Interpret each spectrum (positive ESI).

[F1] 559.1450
339.0871 100 C19H15O6+
253.0862 53 C16H13O3+
235.0757 51 C16H11O2+
207.0809 46 C15H11O+
279.0653 33 C17H11O4+
281.0807 28 C17H13O4+
541.1350 27 C27H25O12+ (loss of H2O)
357.0978 26 C19H17O7+
325.0709 24 C18H13O6+
313.1068 21 C18H17O5+
297.0757 15 C17H13O5+
332.0848 15
307.0598 14 C18H11O5+
263.0703 14 C17H11O3+
331.0816 13 C17H15O7+
275.0551 12 C14H11O6+
333.0871 12
231.0656 11 C13H11O4+
179.0858 10 C14H11+
233.0606 9 C16H9O2+
261.0547 9 C17H9O3+
217.0668 8
321.0759 8 C19H13O5+
513.1398 7 C26H25O11+ (loss of CH2O2)
144.0574 7
111.0442 7 C6H7O2+
251.0706 7 C16H11O3+
95.0493 6 C6H7O+
Likely formula C27H26O13 ([M+H]+, ion C27H27O13+). Confidence 0.72. Retention 9.9 min.

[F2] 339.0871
339.0870 100 C19H15O6+ precursor
279.0652 49 C17H11O4+ (loss of C2H4O2)
278.0573 30 C17H10O4+•
233.0601 27 C16H9O2+ (loss of C3H6O4)
205.0652 21 C15H9O+ (loss of C4H6O5)
261.0547 19 C17H9O3+ (loss of C2H6O3)
250.0627 16 C16H10O3+•
321.0755 14 C19H13O5+ (loss of H2O)
306.0519 11 C18H10O5+•
324.0633 10 C18H12O6+•
81.0701 10
307.0599 9 C18H11O5+ (loss of CH4O)
260.0466 9
177.0548 8 C10H9O3+ (loss of C9H6O3)
251.0705 7 C16H11O3+ (loss of C3H4O3)
93.0701 7 C7H9+
81.0337 6 C5H5O+
293.0804 6 C18H13O4+ (loss of CH2O2)
236.0473 6 C15H8O3+•
232.0524 6
91.0544 6 C7H7+
95.0857 5
307.0961 5
79.0544 4 C6H7+
264.0418 4
107.0857 4
296.0672 4
223.0757 4 C15H11O2+ (loss of C4H4O4)
Ion formula C19H15O6+; adduct and structure open. Confidence 1.00. May be an in-source fragment of F1. Retention 9.9 min.

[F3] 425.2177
127.0392 100 C6H7O3+
109.0286 53 C6H5O2+
81.0338 49 C5H5O+
85.0286 36 C4H5O2+
213.0397 19 C9H9O6+
99.0443 18 C5H7O2+
97.0285 8 C5H5O2+
71.0496 7 C4H7O+
195.1749 5 C13H23O+
139.1119 5 C9H15O+
111.1171 4
158.1543 3
97.1013 3
121.1013 3
145.0497 3
125.0962 2
107.0857 2
95.0858 2
81.0703 2
177.1646 2
111.0809 2
97.0648 1
83.0857 1
93.0701 1
83.0495 1
135.1170 1
Ion formula C22H33O8+; adduct and structure open. Confidence 0.98. Retention 9.8 min.

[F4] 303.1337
303.1337 100 C16H19N2O4+ precursor
166.0502 37 C8H8NO3+ (loss of C8H11NO)
138.0552 24 C7H8NO2+ (loss of C9H11NO2)
285.1233 21 C16H17N2O3+ (loss of H2O)
257.1287 18 C15H17N2O2+ (loss of CH2O2)
272.1156 14 C15H16N2O3+•
274.0949 12 C14H14N2O4+•
138.0914 10 C8H12NO+ (loss of C8H7NO3)
275.1392 9 C15H19N2O3+ (loss of CO)
260.1280 5 C15H18NO3+ (loss of HNCO)
232.1337 5 C14H18NO2+ (loss of C2HNO2)
242.1199 4
214.1238 4 C14H16NO+ (loss of C2H3NO3)
229.1345 3 C14H17N2O+ (loss of C2H2O3)
212.1077 3 C14H14NO+ (loss of C2H5NO3)
105.0700 3 C8H9+ (loss of C8H10N2O4)
230.1182 2 C14H16NO2+ (loss of C2H3NO2)
256.0847 2
286.1070 2 C16H16NO4+ (loss of NH3)
239.1188 2 C15H15N2O+ (loss of CH2O2 + H2O)
119.0856 2 C9H11+ (loss of C7H8N2O4)
150.0915 2 C9H12NO+ (loss of C7H7NO3)
147.1171 2 C11H15+ (loss of C5H4N2O4)
124.0758 2 C7H10NO+ (loss of C9H9NO3)
95.0856 2 C7H11+
267.1135 2 C16H15N2O2+ (loss of 2 H2O)
91.0543 2 C7H7+
133.1010 2 C10H13+ (loss of C6H6N2O4)
Likely formula C16H18N2O4 ([M+H]+, ion C16H19N2O4+). Confidence 0.84. Retention 10.1 min.

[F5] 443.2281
127.0392 100 C6H7O3+
109.0286 55 C6H5O2+
81.0338 41 C5H5O+
213.0400 32 C9H9O6+
85.0287 29 C4H5O2+
99.0443 18 C5H7O2+
87.0077 10 C3H3O3+
231.0509 7 C9H11O7+
165.0912 7 C10H13O2+
195.1751 6 C13H23O+
71.0495 6 C4H7O+
133.0648 5 C9H9O+
95.0857 3
97.0287 3
81.0700 3
399.1963 3
121.1012 3
107.0855 2
145.0498 2
139.1121 2
93.0700 2
91.0544 2
109.0655 2
383.1493 2
135.1170 2
109.1012 2
111.0438 2
123.1172 2
Ion formula C22H35O9+; adduct and structure open. Confidence 0.95. Retention 9.8 min.

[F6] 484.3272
152.0709 100 C8H10NO2+
170.0815 75 C8H12NO3+
448.3060 43 C26H42NO5+ (loss of 2 H2O)
466.3172 40 C26H44NO6+ (loss of H2O)
86.0602 23 C4H8NO+
128.0708 21 C6H10NO2+
188.0920 21 C8H14NO4+
124.0758 13 C7H10NO+
97.0286 11 C5H5O2+
81.0701 10 C6H9+
315.0818 9
79.0545 9 C6H7+
95.0856 9 C7H11+
122.0602 9 C7H8NO+
93.0700 9 C7H9+
107.0857 8 C8H11+
74.0604 8 C3H8NO+
125.0473 8
158.0814 8 C7H12NO3+
140.0707 8 C7H10NO2+
100.0758 7 C5H10NO+
81.0338 7 C5H5O+
142.0867 7 C7H12NO2+
98.0602 7 C5H8NO+
72.0449 6 C3H6NO+
126.0553 6 C6H8NO2+
440.2349 6
206.1028 6 C8H16NO5+
Likely formula C26H45NO7 ([M+H]+, ion C26H46NO7+). Confidence 0.94. Retention 9.9 min.
Candidates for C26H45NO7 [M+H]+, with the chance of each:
  CCC=CCC=CCC=CCCCCCCCC(=O)N(CCO)C1C(O)OC(CO)C(O)C1O: 0.44
  CCC=CCC=CCC=CCCCCCCCC(=O)N(CCO)C(C=O)C(O)C(O)C(O)CO: 0.15
  none of these: 0.41

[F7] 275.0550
275.0551 100 C14H11O6+ precursor
242.0213 45
214.0265 32
260.0316 15 C13H8O6+•
158.0365 6 C10H6O2+•
173.0237 5
105.0700 4
186.0315 4
133.1014 4
119.0857 3
91.0543 2 C7H7+ (loss of C7H4O6)
147.1168 2
220.0374 2
188.0472 2
232.0377 2
163.0393 2
145.0288 2
160.0522 2
81.0700 2
93.0699 1
247.0607 1
204.0420 1
79.0545 1
95.0856 1
191.0341 1
131.0859 1
159.1171 1
231.0291 1
Likely formula C14H10O6 ([M+H]+, ion C14H11O6+). Confidence 0.99. Retention 9.9 min.

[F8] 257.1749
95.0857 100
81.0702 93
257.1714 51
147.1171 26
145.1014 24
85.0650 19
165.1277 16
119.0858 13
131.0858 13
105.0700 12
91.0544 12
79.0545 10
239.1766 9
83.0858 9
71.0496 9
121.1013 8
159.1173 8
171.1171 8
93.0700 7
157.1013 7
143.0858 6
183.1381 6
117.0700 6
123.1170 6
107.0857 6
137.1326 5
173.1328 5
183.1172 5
No annotation. Retention 9.7 min.

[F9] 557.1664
177.0549 100 C10H9O3+
331.0815 92 C17H15O7+
145.0286 39 C9H5O2+
315.0497 31 C16H11O7+
169.0498 14 C8H9O4+
270.0523 8
117.0336 8 C8H5O+
109.0286 5 C6H5O2+
316.0580 5
149.0599 3
127.0391 3
303.0863 3
287.0549 3
81.0338 3
285.0755 3
557.1646 2 C28H29O12+ precursor
99.0442 2
89.0387 2
447.3472 2
329.0658 2
302.0417 1
345.0984 1
286.0469 1
301.0343 1
153.0181 1
Formula C28H28O12 ([M+H]+), rings plus double bonds: 15. No structure assigned. Retention 9.7 min.

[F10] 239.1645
147.1170 100 C11H15+ (loss of C3H8O3)
193.1226 61 C12H17O2+ (loss of C2H6O)
175.1120 43 C12H15O+ (loss of C2H8O2)
91.0544 29 C7H7+ (loss of C7H16O3)
133.1013 26 C10H13+ (loss of C4H10O3)
105.0700 26 C8H9+ (loss of C6H14O3)
119.0857 24 C9H11+ (loss of C5H12O3)
81.0701 23 C6H9+ (loss of C8H14O3)
157.1015 23
165.1276 19 C11H17O+ (loss of C3H6O2)
239.1637 17 C14H23O3+ precursor
79.0545 12 C6H7+ (loss of C8H16O3)
97.0649 11 C6H9O+ (loss of C8H14O2)
131.0858 10 C10H11+ (loss of C4H12O3)
93.0700 8 C7H9+ (loss of C7H14O3)
129.0699 8
83.0857 8 C6H11+ (loss of C8H12O3)
99.0805 7 C6H11O+ (loss of C8H12O2)
149.0963 7 C10H13O+ (loss of C4H10O2)
109.0650 6 C7H9O+ (loss of C7H14O2)
151.1120 6 C10H15O+ (loss of C4H8O2)
111.0442 5
95.0857 5 C7H11+ (loss of C7H12O3)
121.1012 5 C9H13+ (loss of C5H10O3)
95.0493 5 C6H7O+ (loss of C8H16O2)
107.0856 5 C8H11+ (loss of C6H12O3)
83.0494 4 C5H7O+ (loss of C9H16O2)
211.1332 4
Level 3: related to the [M+H]+ ion of Methyl jasmonate, CCC=CCC1C(=O)CCC1CC(=O)OC, with +CH2 (+14.0157 Da). So [M+H]+ of C14H22O3. The link is tentative. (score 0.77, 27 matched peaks). Retention 10.1 min.

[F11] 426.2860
193.1227 100 C12H17O2+
239.1646 41 C14H23O3+ (loss of C9H17NO3)
114.0915 41 C6H12NO+
81.0701 40 C6H9+
212.1285 40 C11H18NO3+
81.0338 35 C5H5O+
83.0858 30 C6H11+
319.2272 27 C20H31O3+ (loss of C3H9NO3)
97.1013 26 C7H13+
107.0856 25 C8H11+
160.0971 23 C7H14NO3+
272.1859 23 C14H26NO4+ (loss of C9H14O2)
95.0493 22 C6H7O+
95.0857 21 C7H11+
123.0805 21 C8H11O+
125.0963 20 C8H13O+
79.0546 19 C6H7+
93.0700 19 C7H9+
70.0655 19 C4H8N+
151.0757 17 C9H11O2+
116.0708 16 C5H10NO2+
175.1121 16 C12H15O+
105.0700 15 C8H9+
119.0857 15 C9H11+
166.1230 14 C10H16NO+
111.0806 14 C7H11O+
114.0552 14 C5H8NO2+
102.0551 13 C4H8NO2+
Ion formula C23H40NO6+; adduct and structure open. Confidence 0.96. Retention 10.1 min.

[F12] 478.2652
195.1746 100 C13H23O+
85.0286 98 C4H5O2+
105.0184 91 C3H5O4+
127.0391 86 C6H7O3+
213.1853 67 C13H25O2+
139.1119 57 C9H15O+
177.1640 55 C13H21+
109.0286 54 C6H5O2+
87.0079 47 C3H3O3+
111.1171 36 C8H15+
97.0286 35 C5H5O2+
231.0499 23 C9H11O7+
145.0498 22 C6H9O4+
81.0338 21 C5H5O+
121.1013 20 C9H13+
97.1013 16 C7H13+
99.0442 16 C5H7O2+
213.0397 15 C9H9O6+
125.0963 14 C8H13O+
107.0857 12 C8H11+
135.1171 11 C10H15+
97.0649 10 C6H9O+
111.0809 10 C7H11O+
159.0290 10 C6H7O5+
95.0858 10 C7H11+
137.1329 9 C10H17+
81.0702 8 C6H9+
83.0858 7 C6H11+
Likely formula C22H36O10 ([M+NH4]+, ion C22H40NO10+). Confidence 0.97. Retention 9.8 min.

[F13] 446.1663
181.0862 100
85.0286 96 C4H5O2+
127.0391 86 C6H7O3+
97.0286 41 C5H5O2+
109.0286 40 C6H5O2+
105.0184 37 C3H5O4+
145.0498 36 C6H9O4+
159.0291 35 C6H7O5+
81.0338 30 C5H5O+
87.0078 27 C3H3O3+
149.0601 19 C9H9O2+
99.0442 19 C5H7O2+
140.0469 16
121.0650 16
231.0504 15 C9H11O7+
153.0548 13
108.0445 10 C6H6NO+
73.0287 7 C3H5O2+
129.0185 6 C5H5O4+
205.0860 5 C12H13O3+
213.0393 5 C9H9O6+
126.0554 5 C6H8NO2+
117.0183 5 C4H5O4+
103.0543 5
147.0290 4 C5H7O5+
248.0758 4
71.0496 4 C4H7O+
230.0674 3
Level 3: related to the [M+NH4]+ ion of a known compound, Cc1cc(OC2OC(COC(=O)CC(=O)O)C(O)C(O)C2O)c(C(C)C)cc1O, with +O -H2 (+13.9793 Da). Formula C19H24O11, [M+NH4]+. The link is tentative. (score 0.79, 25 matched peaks). Retention 9.7 min.

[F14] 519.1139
299.0548 100 C16H11O6+
329.0658 94 C17H13O7+ (loss of C7H10O6)
373.0561 45 C18H13O9+ (loss of C6H10O4)
85.0286 25 C4H5O2+
311.0547 16 C17H11O6+
327.0503 15 C17H11O7+ (loss of C7H12O6)
355.0456 15 C18H11O8+ (loss of C6H12O5)
71.0495 13 C4H7O+
283.0600 8 C16H11O5+
375.0716 8 C18H15O9+ (loss of C6H8O4)
300.0623 6
83.0495 4 C5H7O+
165.0182 4
183.0292 4
379.0829 3
287.0551 3
129.0548 3
111.0441 3
147.0443 2
313.0689 2
415.0650 2
357.0609 2
167.0341 2
447.3486 2
286.0467 2
501.1033 2
195.0293 2
137.0234 2
Likely formula C24H22O13 ([M+H]+, ion C24H23O13+). Likely class: Flavonoids. Confidence 0.95. Retention 9.7 min.

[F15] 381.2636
381.2639 100 C22H37O5+ precursor
275.2007 79 C18H27O2+ (loss of C4H10O3)
105.0701 44 C8H9+
119.0858 40 C9H11+
93.0700 34 C7H9+
81.0701 33 C6H9+
95.0857 33 C7H11+
145.1014 32 C11H13+
133.1014 31 C10H13+
91.0544 31 C7H7+
107.0858 27 C8H11+
131.0856 27 C10H11+
71.0495 27 C4H7O+
79.0545 26 C6H7+
257.1903 26
159.1171 23 C12H15+
121.1012 22 C9H13+
349.2377 21 C21H33O4+ (loss of CH4O)
147.1171 18 C11H15+
117.0701 17 C9H9+
239.1801 16
109.1013 16 C8H13+
149.0965 14 C10H13O+
109.0651 13 C7H9O+
163.1117 11 C11H15O+
151.1120 11 C10H15O+
97.0649 11 C6H9O+
229.1953 11 C17H25+ (loss of C5H12O5)
Ion formula C22H37O5+; adduct and structure open. Confidence 1.00. Retention 9.8 min.

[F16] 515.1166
515.1171 100 C23H24NaO12+ precursor
471.1270 35 C22H24NaO10+ (loss of CO2)
267.0629 18 C14H12NaO4+
249.0526 15 C14H10NaO3+
271.0426 13 C9H12NaO8+
289.0531 10 C9H14NaO9+
407.0591 9 C16H16NaO11+ (loss of C7H8O)
91.0544 7 C7H7+
191.1432 6 C13H19O+
429.1149 5 C20H22NaO9+ (loss of C3H2O3)
339.1782 5
227.0533 5 C8H12NaO6+
133.1015 4 C10H13+
245.0637 4 C8H14NaO7+
363.0696 3 C15H16NaO9+ (loss of C8H8O3)
389.0488 3 C16H14NaO10+ (loss of C7H10O2)
137.0963 3 C9H13O+
389.2318 2
159.0055 2 C7H4NaO3+
131.0469 2 C7H8NaO+
167.0320 2 C6H8NaO4+
427.1360 2 C21H24NaO8+ (loss of C2O4)
253.0326 2 C9H10NaO7+
223.0733 2 C13H12NaO2+
185.0430 2 C6H10NaO5+
107.0857 2 C8H11+
176.0082 1
127.0005 1
Likely formula C23H24O12 ([M+Na]+, ion C23H24NaO12+). Confidence 0.96. Retention 10.0 min.
Candidates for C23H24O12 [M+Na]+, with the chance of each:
  O=C(O)CC(=O)OCC1OC(Oc2cccc(O)c2C(=O)OCc2ccccc2)C(O)C(O)C1O (in silico): 0.16
  none of these: 0.84

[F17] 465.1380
465.1373 100 C20H26NaO11+ precursor
421.1475 51 C19H26NaO9+ (loss of CO2)
217.0841 16 C11H14NaO3+
216.0761 16 C11H13NaO3+•
379.1372 9 C17H24NaO8+ (loss of C3H2O3)
271.0418 4 C9H12NaO8+ (loss of C11H14O3)
227.0529 3 C8H12NaO6+
446.3495 3
201.0526 3 C10H10NaO3+
447.3506 3
428.3371 2
81.0703 2 C6H9+
107.0857 2 C8H11+
275.2004 2
95.0855 2
403.1359 2
429.3402 2
84.0446 1
105.0699 1
109.1013 1
326.3045 1
119.0855 1
145.1016 1
121.1012 1
133.1011 1
97.0284 1
93.0699 1
83.0856 1
Likely formula C20H26O11 ([M+Na]+, ion C20H26NaO11+). Confidence 0.93. Retention 10.0 min.
Candidates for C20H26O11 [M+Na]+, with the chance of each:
  CC=Cc1cc(OC)c(OC2OC(COC(=O)CC(=O)O)C(O)C(O)C2O)c(OC)c1 (in silico): 0.18
  none of these: 0.82

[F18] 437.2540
275.2007 100 C18H27O2+ (loss of C6H10O5)
81.0702 68 C6H9+
437.2519 64 C24H37O7+ precursor
105.0701 59 C8H9+
133.1014 49 C10H13+
119.0858 48 C9H11+
91.0545 48 C7H7+
219.1749 47 C15H23O+
93.0701 47 C7H9+
95.0857 43 C7H11+
81.0338 42 C5H5O+
79.0545 41 C6H7+
107.0859 37 C8H11+
145.1017 32 C11H13+
131.0858 32 C10H11+
147.1170 30 C11H15+
127.0392 28 C6H7O3+
85.0285 27 C4H5O2+
117.0702 26 C9H9+
149.0966 26 C10H13O+
109.0650 25 C7H9O+
159.1173 24 C12H15+
109.1014 24 C8H13+
121.1013 22 C9H13+
95.0493 19 C6H7O+
109.0289 19 C6H5O2+
107.0494 18 C7H7O+
97.0651 17 C6H9O+
Ion formula C24H37O7+; adduct and structure open. Confidence 0.93. Retention 9.8 min.

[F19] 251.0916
177.0549 100 C10H9O3+ (loss of C3H6O2)
251.0913 79 C13H15O5+ precursor
145.0286 71 C9H5O2+ (loss of C4H10O3)
163.1121 17 C11H15O+ (loss of C2O4)
117.0337 16 C8H5O+ (loss of C5H10O4)
71.0495 15 C4H7O+ (loss of C9H8O4)
125.0599 11 C7H9O2+ (loss of C6H6O3)
95.0494 8 C6H7O+ (loss of C7H8O4)
81.0701 7 C6H9+ (loss of C7H6O5)
149.0600 7 C9H9O2+ (loss of C4H6O3)
181.1226 7
145.1012 6 C11H13+ (loss of C2H2O5)
93.0700 6 C7H9+ (loss of C6H6O5)
95.0858 6 C7H11+ (loss of C6H4O5)
123.0805 5 C8H11O+ (loss of C5H4O4)
151.0757 5 C9H11O2+ (loss of C4H4O3)
79.0546 5 C6H7+ (loss of C7H8O5)
233.1533 5
109.0651 5 C7H9O+ (loss of C6H6O4)
105.0702 4 C8H9+ (loss of C5H6O5)
81.0338 4 C5H5O+ (loss of C8H10O4)
91.0544 4 C7H7+ (loss of C6H8O5)
89.0388 4 C7H5+ (loss of C6H10O5)
83.0494 4 C5H7O+ (loss of C8H8O4)
121.1013 4 C9H13+ (loss of C4H2O5)
131.0856 4
159.1171 4
107.0858 3
Formula only (level 4): C13H14O5, [M+H]+. Retention 10.0 min.

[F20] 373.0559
299.0549 100 C16H11O6+ (loss of C2H2O3)
329.0658 27 C17H13O7+ (loss of CO2)
327.0503 13 C17H11O7+ (loss of CH2O2)
165.0186 10 C8H5O4+
355.0455 8 C18H11O8+ (loss of H2O)
183.0291 8 C8H7O5+ (loss of C10H6O4)
311.0548 7 C17H11O6+ (loss of CH2O3)
373.0562 7 C18H13O9+ precursor
300.0622 3
283.0602 3
137.0235 3
167.0344 2
135.0444 2
141.0185 1
147.0444 1
195.0293 1
Ion formula C18H13O9+; adduct and structure open. Confidence 1.00. Retention 9.7 min.

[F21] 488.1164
488.1171 100 C21H23NNaO11+ precursor
444.1274 64 C20H23NNaO9+ (loss of CO2)
289.0530 27 C9H14NaO9+ (loss of C12H9NO2)
402.1168 17 C18H21NNaO8+ (loss of C3H2O3)
245.0636 16 C8H14NaO7+
240.0637 10 C12H11NNaO3+
203.0531 3 C6H12NaO6+
70.0655 3 C4H8N+
300.0686 3 C10H15NNaO8+ (loss of C11H8O3)
222.0531 2
271.0426 2
426.1182 2
81.0700 2
227.0533 2
93.0701 2
105.0696 1
119.0857 1
86.0966 1
133.1015 1
121.0646 1
107.0857 1
147.0444 1
Likely formula C21H23NO11 ([M+Na]+, ion C21H23NNaO11+). Confidence 0.93. Retention 10.0 min.

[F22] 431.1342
313.0704 100 C17H13O6+ (loss of C5H10O3)
413.1250 72 C22H21O8+ (loss of H2O)
395.1147 61 C22H19O7+ (loss of 2 H2O)
351.0871 58 C20H15O6+ (loss of C2H8O3)
369.0980 52 C20H17O7+ (loss of C2H6O2)
327.0863 50 C18H15O6+ (loss of C4H8O3)
336.0633 30 C19H12O6+•
301.0703 26 C16H13O6+ (loss of C6H10O3)
357.0977 25 C19H17O7+ (loss of C3H6O2)
339.0872 23 C19H15O6+ (loss of C3H8O3)
353.1031 19 C20H17O6+ (loss of C2H6O3)
341.1027 19 C19H17O6+ (loss of C3H6O3)
85.0286 17 C4H5O2+
127.0392 17 C6H7O3+
299.0547 15 C16H11O6+ (loss of C6H12O3)
312.0626 14 C17H12O6+•
431.1348 13 C22H23O9+ precursor
298.0470 13 C16H10O6+•
367.1187 9 C21H19O6+ (loss of CH2O2 + H2O)
97.0287 9 C5H5O2+
308.0673 8
109.0286 8 C6H5O2+
105.0184 8 C3H5O4+
324.0631 8
119.0858 8 C9H11+
159.0292 7 C6H7O5+
337.0702 6 C19H13O6+ (loss of C3H10O3)
326.0776 6
Ion formula C22H23O9+; adduct and structure open. Likely class: Flavonoids. Confidence 1.00. Retention 10.0 min.

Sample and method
Species named by the depositors: Solanum lycopersicum
MS platform: Q Exactive
Material: soil
Method: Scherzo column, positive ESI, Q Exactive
Extract: methanol-water (1:1)
Data set: Tomato Endophyte Positive Mode
